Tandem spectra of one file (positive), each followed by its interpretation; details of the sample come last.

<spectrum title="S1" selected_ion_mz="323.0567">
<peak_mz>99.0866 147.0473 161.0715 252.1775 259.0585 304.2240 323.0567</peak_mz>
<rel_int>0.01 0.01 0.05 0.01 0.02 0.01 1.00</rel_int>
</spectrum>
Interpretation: No annotation. It comes off at 432 s. Energy setting: 30.

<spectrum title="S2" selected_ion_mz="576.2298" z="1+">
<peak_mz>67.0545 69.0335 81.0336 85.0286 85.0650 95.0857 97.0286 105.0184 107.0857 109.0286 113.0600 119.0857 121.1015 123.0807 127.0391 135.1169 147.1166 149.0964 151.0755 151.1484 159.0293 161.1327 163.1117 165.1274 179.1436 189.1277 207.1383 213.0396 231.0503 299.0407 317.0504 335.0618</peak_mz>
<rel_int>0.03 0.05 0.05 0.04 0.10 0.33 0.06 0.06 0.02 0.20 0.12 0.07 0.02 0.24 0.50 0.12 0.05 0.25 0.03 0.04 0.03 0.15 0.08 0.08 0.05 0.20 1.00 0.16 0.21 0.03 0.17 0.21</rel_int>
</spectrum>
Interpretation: Ion C25H38NO14+, likely [M+NH4]+ of C25H34O14; structure open. It comes off at 432 s. Energy setting: 30.
Peak formulas, by exact mass: 69.0335 = C4H5O+; 81.0336 = C5H5O+; 85.0650 = C5H9O+; 95.0857 = C7H11+; 97.0286 = C5H5O2+; 105.0184 = C3H5O4+; 109.0286 = C6H5O2+; 113.0600 = C6H9O2+; 119.0857 = C9H11+; 123.0807 = C8H11O+; 127.0391 = C6H7O3+; 135.1169 = C10H15+; 147.1166 = C11H15+; 149.0964 = C10H13O+; 151.1484 = C11H19+; 161.1327 = C12H17+; 163.1117 = C11H15O+; 165.1274 = C11H17O+; 179.1436 = C12H19O+; 189.1277 = C13H17O+; 207.1383 = C13H19O2+; 213.0396 = C9H9O6+; 231.0503 = C9H11O7+; 317.0504 = C12H13O10+; 335.0618 = C12H15O11+

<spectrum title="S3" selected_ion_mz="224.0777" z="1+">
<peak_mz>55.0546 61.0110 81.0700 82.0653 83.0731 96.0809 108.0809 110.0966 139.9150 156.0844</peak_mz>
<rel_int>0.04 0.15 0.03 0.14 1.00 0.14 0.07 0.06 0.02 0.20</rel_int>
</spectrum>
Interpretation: Level 4: C8H18NO2S2+. It comes off at 433 s. Energy setting: 30.
Peak formulas, by exact mass: 55.0546 = C4H7+; 61.0110 = C2H5S+; 82.0653 = C5H8N+; 96.0809 = C6H10N+; 108.0809 = C7H10N+; 110.0966 = C7H12N+; 156.0844 = C8H14NS+

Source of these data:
Sample origin: Arabidopsis thaliana
Acquired on: Thermo Q Exactive HF hybrid Orbitrap
Sample: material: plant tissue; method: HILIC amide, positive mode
Data set: Arabidopsis Nit1 knockout metabolomics
Accession: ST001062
